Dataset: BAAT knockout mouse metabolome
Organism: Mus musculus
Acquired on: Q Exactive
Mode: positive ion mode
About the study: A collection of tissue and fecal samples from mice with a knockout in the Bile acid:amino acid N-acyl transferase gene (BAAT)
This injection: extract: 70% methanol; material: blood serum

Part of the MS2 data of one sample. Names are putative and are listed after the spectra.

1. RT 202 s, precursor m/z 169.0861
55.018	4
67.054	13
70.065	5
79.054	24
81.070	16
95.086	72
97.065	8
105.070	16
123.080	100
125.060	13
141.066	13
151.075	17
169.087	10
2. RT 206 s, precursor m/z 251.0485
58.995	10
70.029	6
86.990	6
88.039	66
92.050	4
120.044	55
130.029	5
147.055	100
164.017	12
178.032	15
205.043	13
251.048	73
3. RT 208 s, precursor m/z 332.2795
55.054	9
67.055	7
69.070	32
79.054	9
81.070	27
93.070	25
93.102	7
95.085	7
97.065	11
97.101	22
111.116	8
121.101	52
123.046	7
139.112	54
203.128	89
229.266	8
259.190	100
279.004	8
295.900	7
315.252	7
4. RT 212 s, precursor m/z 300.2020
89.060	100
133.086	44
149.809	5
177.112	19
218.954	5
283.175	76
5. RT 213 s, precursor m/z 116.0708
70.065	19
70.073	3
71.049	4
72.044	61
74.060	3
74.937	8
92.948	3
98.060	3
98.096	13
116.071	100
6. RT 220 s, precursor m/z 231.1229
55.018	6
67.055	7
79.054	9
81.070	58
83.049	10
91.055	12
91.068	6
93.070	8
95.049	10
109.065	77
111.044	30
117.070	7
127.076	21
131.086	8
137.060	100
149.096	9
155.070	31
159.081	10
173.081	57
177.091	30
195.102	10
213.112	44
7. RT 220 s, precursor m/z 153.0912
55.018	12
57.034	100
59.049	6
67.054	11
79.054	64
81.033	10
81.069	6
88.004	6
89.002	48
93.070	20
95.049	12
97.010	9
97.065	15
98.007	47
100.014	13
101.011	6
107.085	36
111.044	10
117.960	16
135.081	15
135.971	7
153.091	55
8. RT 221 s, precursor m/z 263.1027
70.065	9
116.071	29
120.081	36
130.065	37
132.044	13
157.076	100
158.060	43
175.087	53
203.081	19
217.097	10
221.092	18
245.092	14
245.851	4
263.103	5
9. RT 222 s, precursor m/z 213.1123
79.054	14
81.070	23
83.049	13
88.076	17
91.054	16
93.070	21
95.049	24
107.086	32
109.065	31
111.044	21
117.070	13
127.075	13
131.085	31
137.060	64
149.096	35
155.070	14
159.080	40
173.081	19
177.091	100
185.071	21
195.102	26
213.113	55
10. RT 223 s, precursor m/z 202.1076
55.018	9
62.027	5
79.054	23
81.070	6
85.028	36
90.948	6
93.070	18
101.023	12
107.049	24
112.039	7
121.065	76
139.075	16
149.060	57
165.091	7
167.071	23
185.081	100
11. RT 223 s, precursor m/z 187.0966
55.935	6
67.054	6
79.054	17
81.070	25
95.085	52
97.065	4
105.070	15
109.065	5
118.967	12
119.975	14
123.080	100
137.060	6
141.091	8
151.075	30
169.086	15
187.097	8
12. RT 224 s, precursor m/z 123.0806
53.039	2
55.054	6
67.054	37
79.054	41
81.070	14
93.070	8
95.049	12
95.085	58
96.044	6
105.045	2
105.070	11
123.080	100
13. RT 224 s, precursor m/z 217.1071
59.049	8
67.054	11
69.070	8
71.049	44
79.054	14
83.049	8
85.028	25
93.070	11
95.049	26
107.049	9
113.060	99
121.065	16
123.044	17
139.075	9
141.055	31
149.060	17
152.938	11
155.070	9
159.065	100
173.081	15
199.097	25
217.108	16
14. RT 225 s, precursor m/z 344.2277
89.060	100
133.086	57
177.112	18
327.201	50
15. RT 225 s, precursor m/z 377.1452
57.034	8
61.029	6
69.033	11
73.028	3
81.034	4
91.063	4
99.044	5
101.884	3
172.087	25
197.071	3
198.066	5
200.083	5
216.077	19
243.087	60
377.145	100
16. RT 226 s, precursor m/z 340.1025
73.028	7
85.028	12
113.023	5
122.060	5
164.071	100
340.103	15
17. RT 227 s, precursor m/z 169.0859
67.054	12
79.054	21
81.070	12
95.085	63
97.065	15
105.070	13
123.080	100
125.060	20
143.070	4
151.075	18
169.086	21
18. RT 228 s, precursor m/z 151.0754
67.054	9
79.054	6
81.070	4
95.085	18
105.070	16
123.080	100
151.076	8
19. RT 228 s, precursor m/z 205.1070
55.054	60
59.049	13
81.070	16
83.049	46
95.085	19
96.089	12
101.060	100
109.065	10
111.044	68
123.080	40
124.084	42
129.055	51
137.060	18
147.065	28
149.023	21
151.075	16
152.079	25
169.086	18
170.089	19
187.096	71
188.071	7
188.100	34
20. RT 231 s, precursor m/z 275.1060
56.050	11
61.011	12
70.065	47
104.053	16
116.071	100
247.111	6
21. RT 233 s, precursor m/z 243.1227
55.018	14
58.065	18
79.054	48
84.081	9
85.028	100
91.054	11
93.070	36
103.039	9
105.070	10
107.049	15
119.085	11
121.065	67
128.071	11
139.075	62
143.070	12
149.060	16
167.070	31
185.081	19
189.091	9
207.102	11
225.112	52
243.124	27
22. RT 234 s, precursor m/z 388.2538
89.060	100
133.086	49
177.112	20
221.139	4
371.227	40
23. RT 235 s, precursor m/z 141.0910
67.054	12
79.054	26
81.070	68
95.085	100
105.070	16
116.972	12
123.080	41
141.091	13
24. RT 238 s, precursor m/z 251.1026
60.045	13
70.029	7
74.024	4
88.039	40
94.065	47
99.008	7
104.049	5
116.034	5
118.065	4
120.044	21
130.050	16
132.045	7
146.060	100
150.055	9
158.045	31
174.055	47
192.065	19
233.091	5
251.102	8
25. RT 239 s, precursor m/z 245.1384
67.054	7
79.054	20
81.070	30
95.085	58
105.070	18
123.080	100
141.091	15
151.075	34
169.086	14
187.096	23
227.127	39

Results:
1 (169.0861): The ion is C9H13O3+. May be an in-source fragment.
Annotated peaks: 169.087: C9H13O3+ (precursor) | 151.075: C9H11O2+ | 125.060: C7H9O2+ | 123.080: C8H11O+ | 105.070: C8H9+ | 97.065: C6H9O+ | 95.086: C7H11+ | 81.070: C6H9+ | 79.054: C6H7+ | 67.054: C5H7+ | 55.018: C3H3O+
2 (251.0485): C11H11N2O3S+; most likely C11H10N2O3S as [M+H]+. No structure assigned.
Ranked candidates for C11H10N2O3S [M+H]+: O=C(O)C1CSC2(N1)C(=O)Nc1ccccc12: 0.26 | O=C(O)C1CSC2Nc3ccccc3C(=O)N21 (in silico): 0.09 | none of these: 0.65
Annotated peaks: 251.048: C11H11N2O3S+ (precursor) | 205.043: C10H9N2OS+ | 178.032: C9H8NOS+ | 164.017: C8H6NOS+ | 147.055: C8H7N2O+ | 120.044: C7H6NO+ | 92.050: C6H6N+ | 88.039: C3H6NO2+ | 86.990: C3H3OS+ | 70.029: C3H4NO+ | 58.995: C2H3S+
3 (332.2795): Dibutyl sebacate, CCCCOC(=O)CCCCCCCCC(=O)OCCCC; C18H34O4, [M+NH4]+. No standard was run. Likely class: Fatty Acyls.
Ranked candidates for C18H34O4 [M+NH4]+: Dibutyl sebacate, CCCCOC(=O)CCCCCCCCC(=O)OCCCC: 0.95 | none of these: 0.05
Annotated peaks: 315.252: C18H35O4+ | 259.190: C14H27O4+ | 203.128: C10H19O4+ | 139.112: C9H15O+ | 121.101: C9H13+ | 111.116: C8H15+ | 97.101: C7H13+ | 97.065: C6H9O+ | 95.085: C7H11+ | 93.070: C7H9+ | 81.070: C6H9+ | 79.054: C6H7+ | 69.070: C5H9+ | 67.055: C5H7+ | 55.054: C4H7+
4 (300.2020): Hexaethylene glycol, OCCOCCOCCOCCOCCOCCO; C12H26O7, [M+NH4]+. No standard was run. Likely class: Organooxygen compounds.
Ranked candidates for C12H26O7 [M+NH4]+: Hexaethylene glycol, OCCOCCOCCOCCOCCOCCO: 0.94 | none of these: 0.06
Annotated peaks: 283.175: C12H27O7+ | 133.086: C6H13O3+ | 89.060: C4H9O2+
5 (116.0708): The ion is C5H10NO2+.
Annotated peaks: 116.071: C5H10NO2+ (precursor) | 98.060: C5H8NO+ | 74.060: C3H8NO+ | 72.044: C3H6NO+ | 71.049: C4H7O+ | 70.065: C4H8N+
6 (231.1229): Ion formula probably C11H19O5+.
Annotated peaks: 213.112: C11H17O4+ | 195.102: C11H15O3+ | 177.091: C11H13O2+ | 173.081: C8H13O4+ | 159.081: C11H11O+ | 155.070: C8H11O3+ | 149.096: C10H13O+ | 137.060: C8H9O2+ | 131.086: C10H11+ | 127.076: C7H11O2+ | 117.070: C9H9+ | 111.044: C6H7O2+ | 109.065: C7H9O+ | 95.049: C6H7O+ | 93.070: C7H9+ | 91.055: C7H7+ | 83.049: C5H7O+ | 81.070: C6H9+ | 79.054: C6H7+ | 67.055: C5H7+ | 55.018: C3H3O+
7 (153.0912): The ion is C9H13O2+.
Annotated peaks: 153.091: C9H13O2+ (precursor) | 135.081: C9H11O+ | 111.044: C6H7O2+ | 107.085: C8H11+ | 97.065: C6H9O+ | 95.049: C6H7O+ | 93.070: C7H9+ | 81.069: C6H9+ | 81.033: C5H5O+ | 79.054: C6H7+ | 67.054: C5H7+ | 59.049: C3H7O+ | 57.034: C3H5O+ | 55.018: C3H3O+
8 (263.1027): C13H15N2O4+; most likely C13H14N2O4 as [M+H]+. No structure assigned. Likely class: Indoles and derivatives.
Ranked candidates for C13H14N2O4 [M+H]+: CC(=O)N1C(C(=O)O)CC2(O)c3ccccc3NC12: 0.40 | 2-acetamido-3-(2-oxo-1,3-dihydroindol-3-yl)propanoic acid, CC(=O)NC(CC1C(=O)Nc2ccccc21)C(=O)O: 0.16 | none of these: 0.44
Annotated peaks: 263.103: C13H15N2O4+ (precursor) | 245.092: C13H13N2O3+ | 221.092: C11H13N2O3+ | 217.097: C12H13N2O2+ | 203.081: C11H11N2O2+ | 175.087: C10H11N2O+ | 158.060: C10H8NO+ | 157.076: C10H9N2+ | 132.044: C8H6NO+ | 130.065: C9H8N+ | 116.071: C5H10NO2+ | 70.065: C4H8N+
9 (213.1123): The ion is C11H17O4+. May be an in-source fragment of 6.
Annotated peaks: 213.113: C11H17O4+ (precursor) | 195.102: C11H15O3+ | 177.091: C11H13O2+ | 173.081: C8H13O4+ | 159.080: C11H11O+ | 155.070: C8H11O3+ | 149.096: C10H13O+ | 137.060: C8H9O2+ | 131.085: C10H11+ | 127.075: C7H11O2+ | 117.070: C9H9+ | 111.044: C6H7O2+ | 109.065: C7H9O+ | 107.086: C8H11+ | 95.049: C6H7O+ | 93.070: C7H9+ | 91.054: C7H7+ | 83.049: C5H7O+ | 81.070: C6H9+ | 79.054: C6H7+
10 (202.1076): The ion is C9H16NO4+.
Annotated peaks: 185.081: C9H13O4+ | 167.071: C9H11O3+ | 149.060: C9H9O2+ | 139.075: C8H11O2+ | 121.065: C8H9O+ | 107.049: C7H7O+ | 101.023: C4H5O3+ | 93.070: C7H9+ | 85.028: C4H5O2+ | 81.070: C6H9+ | 79.054: C6H7+ | 55.018: C3H3O+
11 (187.0966): The ion is C9H15O4+.
Annotated peaks: 187.097: C9H15O4+ (precursor) | 169.086: C9H13O3+ | 151.075: C9H11O2+ | 141.091: C8H13O2+ | 137.060: C8H9O2+ | 123.080: C8H11O+ | 109.065: C7H9O+ | 105.070: C8H9+ | 97.065: C6H9O+ | 95.085: C7H11+ | 81.070: C6H9+ | 79.054: C6H7+ | 67.054: C5H7+
12 (123.0806): The ion is C8H11O+. Co-elutes with 11, which gives this ion as a fragment: possibly formed in the source.
Annotated peaks: 123.080: C8H11O+ (precursor) | 105.070: C8H9+ | 95.085: C7H11+ | 95.049: C6H7O+ | 93.070: C7H9+ | 81.070: C6H9+ | 79.054: C6H7+ | 67.054: C5H7+ | 55.054: C4H7+ | 53.039: C4H5+
13 (217.1071): Ion formula probably C10H17O5+.
Annotated peaks: 217.108: C10H17O5+ (precursor) | 199.097: C10H15O4+ | 173.081: C8H13O4+ | 159.065: C7H11O4+ | 155.070: C8H11O3+ | 149.060: C9H9O2+ | 141.055: C7H9O3+ | 139.075: C8H11O2+ | 123.044: C7H7O2+ | 121.065: C8H9O+ | 113.060: C6H9O2+ | 107.049: C7H7O+ | 95.049: C6H7O+ | 93.070: C7H9+ | 85.028: C4H5O2+ | 83.049: C5H7O+ | 79.054: C6H7+ | 71.049: C4H7O+ | 69.070: C5H9+ | 67.054: C5H7+ | 59.049: C3H7O+
14 (344.2277): heptaethylene glycol, OCCOCCOCCOCCOCCOCCOCCO; C14H30O8, [M+NH4]+. No standard was run. Likely class: Organooxygen compounds.
Ranked candidates for C14H30O8 [M+NH4]+: heptaethylene glycol, OCCOCCOCCOCCOCCOCCOCCO: 0.96 | none of these: 0.04
Annotated peaks: 327.201: C14H31O8+ | 177.112: C8H17O4+ | 133.086: C6H13O3+ | 89.060: C4H9O2+
15 (377.1452): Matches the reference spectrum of Riboflavin. Formula C17H20N4O6, ion [M+H]+, structure Cc1cc2nc3c(O)nc(=O)nc-3n(CC(O)C(O)C(O)CO)c2cc1C. (Organoheterocyclic compounds / Pteridines and derivatives).
Annotated peaks: 377.145: C17H21N4O6+ (precursor) | 243.087: C12H11N4O2+ | 216.077: C11H10N3O2+ | 198.066: C11H8N3O+ | 172.087: C10H10N3+ | 99.044: C5H7O2+ | 81.034: C5H5O+ | 73.028: C3H5O2+ | 69.033: C4H5O+ | 61.029: C2H5O2+ | 57.034: C3H5O+
16 (340.1025): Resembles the [M+H]+ spectrum of Acetaminophen glucuronide (CC(O)=Nc1ccc(OC2OC(C(=O)O)C(O)C(O)C2O)cc1, m/z 328.1027); the precursor differs by +C. (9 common, 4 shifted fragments) Likely C15H17NO8, observed as [M+H]+. The link is tentative.
Annotated peaks: 340.103: C15H18NO8+ (precursor) | 164.071: C9H10NO2+ | 122.060: C7H8NO+ | 113.023: C5H5O3+ | 85.028: C4H5O2+ | 73.028: C3H5O2+
17 (169.0859): The ion is C9H13O3+. Possibly an in-source product of 19.
Annotated peaks: 169.086: C9H13O3+ (precursor) | 151.075: C9H11O2+ | 143.070: C7H11O3+ | 125.060: C7H9O2+ | 123.080: C8H11O+ | 105.070: C8H9+ | 97.065: C6H9O+ | 95.085: C7H11+ | 81.070: C6H9+ | 79.054: C6H7+ | 67.054: C5H7+
18 (151.0754): The ion is C9H11O2+. Co-elutes with 17, which gives this ion as a fragment: possibly formed in the source.
Annotated peaks: 151.076: C9H11O2+ (precursor) | 123.080: C8H11O+ | 105.070: C8H9+ | 95.085: C7H11+ | 81.070: C6H9+ | 79.054: C6H7+ | 67.054: C5H7+
19 (205.1070): C9H17O5+; most likely C9H16O5 as [M+H]+. No structure assigned.
Annotated peaks: 187.096: C9H15O4+ | 169.086: C9H13O3+ | 151.075: C9H11O2+ | 147.065: C6H11O4+ | 137.060: C8H9O2+ | 129.055: C6H9O3+ | 123.080: C8H11O+ | 111.044: C6H7O2+ | 109.065: C7H9O+ | 101.060: C5H9O2+ | 95.085: C7H11+ | 83.049: C5H7O+ | 81.070: C6H9+ | 59.049: C3H7O+ | 55.054: C4H7+
20 (275.1060): C11H19N2O4S+; most likely C11H18N2O4S as [M+H]+. No structure assigned. Likely class: Carboxylic acids and derivatives.
Ranked candidates for C11H18N2O4S [M+H]+: CSCCC(NC=O)C(=O)N1CCCC1C(=O)O (in silico): 0.23 | none of these: 0.77
Annotated peaks: 247.111: C10H19N2O3S+ | 116.071: C5H10NO2+ | 104.053: C4H10NS+ | 70.065: C4H8N+ | 61.011: C2H5S+ | 56.050: C3H6N+
21 (243.1227): The ion is C12H19O5+.
Annotated peaks: 243.124: C12H19O5+ (precursor) | 225.112: C12H17O4+ | 207.102: C12H15O3+ | 189.091: C12H13O2+ | 185.081: C9H13O4+ | 167.070: C9H11O3+ | 149.060: C9H9O2+ | 143.070: C7H11O3+ | 139.075: C8H11O2+ | 121.065: C8H9O+ | 119.085: C9H11+ | 107.049: C7H7O+ | 105.070: C8H9+ | 103.039: C4H7O3+ | 93.070: C7H9+ | 91.054: C7H7+ | 85.028: C4H5O2+ | 79.054: C6H7+ | 55.018: C3H3O+
22 (388.2538): Octaethylene glycol, OCCOCCOCCOCCOCCOCCOCCOCCO; C16H34O9, [M+NH4]+. No standard was run. Likely class: Organooxygen compounds.
Ranked candidates for C16H34O9 [M+NH4]+: Octaethylene glycol, OCCOCCOCCOCCOCCOCCOCCOCCO: 0.92 | none of these: 0.08
Annotated peaks: 371.227: C16H35O9+ | 177.112: C8H17O4+ | 133.086: C6H13O3+ | 89.060: C4H9O2+
23 (141.0910): The ion is C8H13O2+.
Annotated peaks: 141.091: C8H13O2+ (precursor) | 123.080: C8H11O+ | 105.070: C8H9+ | 95.085: C7H11+ | 81.070: C6H9+ | 79.054: C6H7+ | 67.054: C5H7+
24 (251.1026): C12H14N2O4, [M+H]+, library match (level 2). SMILES CC(=O)NC(CC(=O)c1ccccc1N)C(=O)O.
Annotated peaks: 251.102: C12H15N2O4+ (precursor) | 192.065: C10H10NO3+ | 174.055: C10H8NO2+ | 158.045: C6H8NO4+ | 150.055: C8H8NO2+ | 146.060: C9H8NO+ | 132.045: C8H6NO+ | 130.050: C5H8NO3+ | 120.044: C7H6NO+ | 116.034: C4H6NO3+ | 104.049: C7H6N+ | 99.008: C4H3O3+ | 94.065: C6H8N+ | 88.039: C3H6NO2+ | 74.024: C2H4NO2+ | 70.029: C3H4NO+ | 60.045: C2H6NO+
25 (245.1384): The ion is C12H21O5+.
Annotated peaks: 227.127: C12H19O4+ | 187.096: C9H15O4+ | 169.086: C9H13O3+ | 151.075: C9H11O2+ | 141.091: C8H13O2+ | 123.080: C8H11O+ | 105.070: C8H9+ | 95.085: C7H11+ | 81.070: C6H9+ | 79.054: C6H7+ | 67.054: C5H7+
